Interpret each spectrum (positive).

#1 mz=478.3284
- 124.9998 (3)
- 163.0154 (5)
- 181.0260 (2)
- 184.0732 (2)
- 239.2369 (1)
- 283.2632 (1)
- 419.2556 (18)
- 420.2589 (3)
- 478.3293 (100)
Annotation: Ion formula C24H49NO6P+; adduct and structure open. Likely class: Glycerophospholipids. (p = 0.99). Retention 1078 s.
Annotated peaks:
478.3293 precursor
419.2556 C21H40O6P+ loss of C3H9N
283.2632 C18H35O2+
239.2369 C16H31O+
184.0732 C5H15NO4P+
181.0260 C5H10O5P+
163.0154 C5H8O4P+
124.9998 C2H6O4P+

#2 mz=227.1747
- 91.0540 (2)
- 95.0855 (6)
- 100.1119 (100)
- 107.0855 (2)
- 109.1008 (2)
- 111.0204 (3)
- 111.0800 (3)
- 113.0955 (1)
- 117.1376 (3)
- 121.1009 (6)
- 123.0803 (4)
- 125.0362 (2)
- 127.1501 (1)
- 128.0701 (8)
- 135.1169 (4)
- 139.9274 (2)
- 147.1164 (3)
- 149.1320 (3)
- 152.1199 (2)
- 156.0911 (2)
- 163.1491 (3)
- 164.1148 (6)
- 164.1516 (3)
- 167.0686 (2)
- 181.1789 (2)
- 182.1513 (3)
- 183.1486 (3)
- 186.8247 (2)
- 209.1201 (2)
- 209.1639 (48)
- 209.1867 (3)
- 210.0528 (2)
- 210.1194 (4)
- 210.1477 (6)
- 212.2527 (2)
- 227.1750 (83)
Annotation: Ion formula C12H23N2O2+; adduct and structure open. (p = 0.99). Retention 243 s.
Annotated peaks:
227.1750 precursor
210.1477 C12H20NO2+ loss of NH3
209.1639 C12H21N2O+ loss of H2O
135.1169 C10H15+ loss of C2H8N2O2
128.0701 C6H10NO2+ loss of C6H13N
121.1009 C9H13+
100.1119 C6H14N+
95.0855 C7H11+

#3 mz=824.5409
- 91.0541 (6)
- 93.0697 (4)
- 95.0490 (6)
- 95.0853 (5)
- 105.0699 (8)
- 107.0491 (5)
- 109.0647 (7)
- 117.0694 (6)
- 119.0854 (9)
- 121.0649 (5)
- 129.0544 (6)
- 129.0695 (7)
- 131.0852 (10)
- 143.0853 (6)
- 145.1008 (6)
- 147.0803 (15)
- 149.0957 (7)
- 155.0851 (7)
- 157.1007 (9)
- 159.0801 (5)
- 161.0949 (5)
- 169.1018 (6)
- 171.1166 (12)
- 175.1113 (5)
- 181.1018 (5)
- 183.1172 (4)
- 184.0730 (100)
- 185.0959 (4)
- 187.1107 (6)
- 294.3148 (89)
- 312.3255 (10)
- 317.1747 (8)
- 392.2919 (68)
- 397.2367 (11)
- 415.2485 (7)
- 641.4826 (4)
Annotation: Ion formula C45H79NO10P+; adduct and structure open. Likely class: Glycerophospholipids. (p = 0.92). Retention 1946 s.
Annotated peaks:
415.2485 C25H35O5+
397.2367 C25H33O4+
392.2919 C20H43NO4P+
317.1747 C19H25O4+
312.3255 C20H42NO+
294.3148 C20H40N+
187.1107 C13H15O+
185.0959 C13H13O+
184.0730 C5H15NO4P+
183.1172 C14H15+
181.1018 C14H13+
175.1113 C12H15O+
171.1166 C13H15+
169.1018 C13H13+
161.0949 C11H13O+
159.0801 C11H11O+
157.1007 C12H13+
155.0851 C12H11+
149.0957 C10H13O+
147.0803 C10H11O+
145.1008 C11H13+
143.0853 C11H11+
131.0852 C10H11+
129.0695 C10H9+
129.0544 C6H9O3+
121.0649 C8H9O+
119.0854 C9H11+
117.0694 C9H9+
109.0647 C7H9O+
107.0491 C7H7O+
105.0699 C8H9+
95.0853 C7H11+
95.0490 C6H7O+
93.0697 C7H9+
91.0541 C7H7+

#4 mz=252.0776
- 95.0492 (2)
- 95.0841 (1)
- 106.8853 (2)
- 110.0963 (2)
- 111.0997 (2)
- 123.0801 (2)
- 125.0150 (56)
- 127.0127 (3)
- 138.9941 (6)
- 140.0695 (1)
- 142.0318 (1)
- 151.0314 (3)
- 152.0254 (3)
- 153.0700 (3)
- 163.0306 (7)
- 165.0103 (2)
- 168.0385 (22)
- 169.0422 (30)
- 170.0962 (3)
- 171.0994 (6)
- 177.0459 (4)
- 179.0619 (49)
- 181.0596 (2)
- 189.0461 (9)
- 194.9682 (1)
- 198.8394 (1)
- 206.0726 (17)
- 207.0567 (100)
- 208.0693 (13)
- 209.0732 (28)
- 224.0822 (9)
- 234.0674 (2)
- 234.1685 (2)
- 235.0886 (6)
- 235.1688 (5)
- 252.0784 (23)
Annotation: Likely formula C13H14ClNO2 ([M+H]+, ion C13H15ClNO2+). Likely class: Benzene and substituted derivatives. (p = 0.85). Retention 360 s.
Annotated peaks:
252.0784 precursor
209.0732 C12H14ClO+ loss of HNCO
207.0567 C12H12ClO+ loss of CH3NO
206.0726 C12H13ClN+ loss of CH2O2
189.0461 C12H10Cl+ loss of CH5NO2
179.0619 C11H12Cl+ loss of C2H3NO2
169.0422 C9H10ClO+ loss of C4H5NO
163.0306 C10H8Cl+ loss of C3H7NO2
138.9941 C7H4ClO+
125.0150 C7H6Cl+
Possible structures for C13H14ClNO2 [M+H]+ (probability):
N-[(1S)-1-(2-chlorophenyl)-2-oxocyclohexyl]formamide, O=CNC1(c2ccccc2Cl)CCCCC1=O (in silico) 0.20
other 0.80

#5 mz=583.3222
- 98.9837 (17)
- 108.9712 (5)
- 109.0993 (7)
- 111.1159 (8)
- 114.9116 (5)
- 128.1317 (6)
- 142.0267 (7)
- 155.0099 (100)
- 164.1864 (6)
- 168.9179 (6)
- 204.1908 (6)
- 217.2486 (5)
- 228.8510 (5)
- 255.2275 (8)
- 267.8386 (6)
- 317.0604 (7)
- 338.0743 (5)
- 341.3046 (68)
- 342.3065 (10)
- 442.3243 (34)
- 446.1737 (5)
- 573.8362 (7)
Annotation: Ion formula C27H52O11P+; adduct and structure open. Likely class: Glycerophospholipids. (p = 0.91). Retention 1181 s.
Annotated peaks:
341.3046 C21H41O3+
155.0099 C3H8O5P+
111.1159 C8H15+
98.9837 H4O4P+

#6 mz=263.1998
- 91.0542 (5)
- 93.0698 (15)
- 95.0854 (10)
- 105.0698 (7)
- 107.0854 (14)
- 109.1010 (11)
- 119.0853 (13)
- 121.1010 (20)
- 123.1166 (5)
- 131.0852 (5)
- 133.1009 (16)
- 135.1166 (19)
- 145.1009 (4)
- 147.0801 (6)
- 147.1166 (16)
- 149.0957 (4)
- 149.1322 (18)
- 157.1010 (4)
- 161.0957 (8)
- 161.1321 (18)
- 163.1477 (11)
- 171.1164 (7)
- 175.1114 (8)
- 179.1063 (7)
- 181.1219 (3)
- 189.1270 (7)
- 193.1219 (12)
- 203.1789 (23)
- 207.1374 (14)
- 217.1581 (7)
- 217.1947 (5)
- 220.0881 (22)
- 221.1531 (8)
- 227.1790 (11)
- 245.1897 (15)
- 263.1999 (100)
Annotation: Ion formula C17H27O2+; adduct and structure open. (p = 1.00). Retention 508 s.
Annotated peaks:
263.1999 precursor
245.1897 C17H25O+ loss of H2O
227.1790 C17H23+ loss of 2 H2O
221.1531 C14H21O2+ loss of C3H6
217.1947 C16H25+ loss of CH2O2
217.1581 C15H21O+ loss of C2H6O
207.1374 C13H19O2+ loss of C4H8
203.1789 C15H23+ loss of C2H4O2
193.1219 C12H17O2+ loss of C5H10
189.1270 C13H17O+ loss of C4H10O
181.1219 C11H17O2+ loss of C6H10
179.1063 C11H15O2+ loss of C6H12
175.1114 C12H15O+ loss of C5H12O
163.1477 C12H19+
161.1321 C12H17+
161.0957 C11H13O+
149.1322 C11H17+
149.0957 C10H13O+
147.1166 C11H15+
147.0801 C10H11O+
145.1009 C11H13+
135.1166 C10H15+
133.1009 C10H13+
131.0852 C10H11+
123.1166 C9H15+
121.1010 C9H13+
119.0853 C9H11+
109.1010 C8H13+
107.0854 C8H11+
105.0698 C8H9+
95.0854 C7H11+
93.0698 C7H9+
91.0542 C7H7+

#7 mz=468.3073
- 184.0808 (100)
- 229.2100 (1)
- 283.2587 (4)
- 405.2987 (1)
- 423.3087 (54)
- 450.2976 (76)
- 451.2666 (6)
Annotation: The ion is best explained as C22H47NO7P+. Retention 745 s.
Annotated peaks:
450.2976 C22H45NO6P+ loss of H2O

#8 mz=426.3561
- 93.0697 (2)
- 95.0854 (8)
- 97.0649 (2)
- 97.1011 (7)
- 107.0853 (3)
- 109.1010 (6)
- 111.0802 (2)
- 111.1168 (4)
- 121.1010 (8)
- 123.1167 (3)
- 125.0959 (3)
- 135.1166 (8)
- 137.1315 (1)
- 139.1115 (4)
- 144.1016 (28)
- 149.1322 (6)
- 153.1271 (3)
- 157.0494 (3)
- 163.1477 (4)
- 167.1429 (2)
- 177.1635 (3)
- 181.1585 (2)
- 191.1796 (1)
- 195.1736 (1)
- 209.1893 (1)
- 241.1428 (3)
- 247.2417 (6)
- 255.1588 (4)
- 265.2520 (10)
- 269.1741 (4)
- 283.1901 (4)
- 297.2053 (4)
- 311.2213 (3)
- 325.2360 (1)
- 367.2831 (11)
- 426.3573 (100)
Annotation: Ion formula C25H48NO4+; adduct and structure open. Likely class: Fatty Acyls. (p = 1.00). Retention 1087 s.
Annotated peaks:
426.3573 precursor
367.2831 C22H39O4+ loss of C3H9N
325.2360 C19H33O4+
311.2213 C18H31O4+
297.2053 C17H29O4+
283.1901 C16H27O4+
269.1741 C15H25O4+
265.2520 C18H33O+
255.1588 C14H23O4+
247.2417 C18H31+
241.1428 C13H21O4+
209.1893 C14H25O+
195.1736 C13H23O+
191.1796 C14H23+
181.1585 C12H21O+
177.1635 C13H21+
167.1429 C11H19O+
163.1477 C12H19+
157.0494 C7H9O4+
153.1271 C10H17O+
149.1322 C11H17+
144.1016 C7H14NO2+
139.1115 C9H15O+
137.1315 C10H17+
135.1166 C10H15+
125.0959 C8H13O+
123.1167 C9H15+
121.1010 C9H13+
111.1168 C8H15+
111.0802 C7H11O+
109.1010 C8H13+
107.0853 C8H11+
97.1011 C7H13+
97.0649 C6H9O+
95.0854 C7H11+
93.0697 C7H9+

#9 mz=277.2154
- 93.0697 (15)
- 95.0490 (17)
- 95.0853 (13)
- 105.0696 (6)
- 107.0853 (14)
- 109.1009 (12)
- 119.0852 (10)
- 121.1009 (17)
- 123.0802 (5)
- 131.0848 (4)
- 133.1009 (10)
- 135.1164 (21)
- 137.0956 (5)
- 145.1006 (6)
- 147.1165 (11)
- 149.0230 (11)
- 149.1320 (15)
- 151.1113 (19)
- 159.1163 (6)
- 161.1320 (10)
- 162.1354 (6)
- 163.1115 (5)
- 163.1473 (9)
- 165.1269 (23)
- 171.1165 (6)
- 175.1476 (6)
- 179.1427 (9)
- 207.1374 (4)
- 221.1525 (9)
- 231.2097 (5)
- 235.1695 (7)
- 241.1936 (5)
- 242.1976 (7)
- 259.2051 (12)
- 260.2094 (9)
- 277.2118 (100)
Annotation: Formula C18H28O2 ([M+H]+), rings plus double bonds: 5. No structure assigned. Retention 438 s.
Annotated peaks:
259.2051 C18H27O+ loss of H2O
241.1936 C18H25+ loss of 2 H2O
235.1695 C15H23O2+ loss of C3H6
231.2097 C17H27+ loss of CH2O2
221.1525 C14H21O2+ loss of C4H8
207.1374 C13H19O2+ loss of C5H10
179.1427 C12H19O+ loss of C6H10O
175.1476 C13H19+
165.1269 C11H17O+
163.1473 C12H19+
163.1115 C11H15O+
161.1320 C12H17+
159.1163 C12H15+
151.1113 C10H15O+
149.1320 C11H17+
147.1165 C11H15+
145.1006 C11H13+
137.0956 C9H13O+
135.1164 C10H15+
133.1009 C10H13+
131.0848 C10H11+
123.0802 C8H11O+
121.1009 C9H13+
119.0852 C9H11+
109.1009 C8H13+
107.0853 C8H11+
105.0696 C8H9+
95.0853 C7H11+
95.0490 C6H7O+
93.0697 C7H9+

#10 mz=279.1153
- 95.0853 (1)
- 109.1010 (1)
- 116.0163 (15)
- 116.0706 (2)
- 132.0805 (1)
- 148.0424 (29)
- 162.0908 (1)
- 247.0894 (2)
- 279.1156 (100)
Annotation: Formula only (level 4): C14H18N2O2S, [M+H]+. Retention 454 s.
Annotated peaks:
279.1156 precursor
247.0894 C13H15N2OS+ loss of CH4O
148.0424 C5H10NO2S+
132.0805 C9H10N+
116.0706 C5H10NO2+
116.0163 C4H6NOS+

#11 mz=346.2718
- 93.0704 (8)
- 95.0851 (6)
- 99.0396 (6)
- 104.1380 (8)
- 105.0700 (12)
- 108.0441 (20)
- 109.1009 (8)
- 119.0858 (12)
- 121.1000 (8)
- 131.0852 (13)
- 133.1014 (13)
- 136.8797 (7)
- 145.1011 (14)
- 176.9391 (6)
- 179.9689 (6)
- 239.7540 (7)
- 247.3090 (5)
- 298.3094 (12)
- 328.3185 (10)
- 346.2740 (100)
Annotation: Ion formula C22H36NO2+; adduct and structure open. (p = 0.92). Retention 1263 s.
Annotated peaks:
346.2740 precursor
145.1011 C11H13+
133.1014 C10H13+
131.0852 C10H11+
119.0858 C9H11+
109.1009 C8H13+
108.0441 C6H6NO+
105.0700 C8H9+
95.0851 C7H11+
93.0704 C7H9+

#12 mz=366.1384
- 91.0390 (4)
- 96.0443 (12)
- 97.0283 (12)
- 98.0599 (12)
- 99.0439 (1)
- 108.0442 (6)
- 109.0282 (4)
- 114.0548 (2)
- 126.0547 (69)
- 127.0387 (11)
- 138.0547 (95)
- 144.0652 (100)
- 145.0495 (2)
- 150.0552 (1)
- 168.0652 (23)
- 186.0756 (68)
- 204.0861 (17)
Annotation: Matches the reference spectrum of Glycan Lacto-N-biose. Formula C14H25NO11, ion [M+H-H2O]+, structure C(C)(=O)NC1C(O)OC(CO)C(O)C1OC1OC(CO)C(O)C(O)C1O. Isomers are not excluded. Class: Organooxygen compounds. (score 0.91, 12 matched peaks). Retention 2719 s.
Annotated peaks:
204.0861 C8H14NO5+
186.0756 C8H12NO4+
168.0652 C8H10NO3+
144.0652 C6H10NO3+
138.0547 C7H8NO2+
127.0387 C6H7O3+
126.0547 C6H8NO2+
109.0282 C6H5O2+
98.0599 C5H8NO+
97.0283 C5H5O2+
96.0443 C5H6NO+
91.0390 C3H7O3+

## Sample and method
Species: Mus musculus
Acquired on: LTQ Orbitrap Velos
Material: brain cortex
Method: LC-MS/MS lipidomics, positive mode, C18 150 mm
Extract: MPLEx chloroform/methanol, lipid phase
Strain: C57BL/6J
Treatment: West Nile virus E218A mutant
Time: 2 days
Study: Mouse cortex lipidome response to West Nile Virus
Keywords: omics, lipidomics, WNV
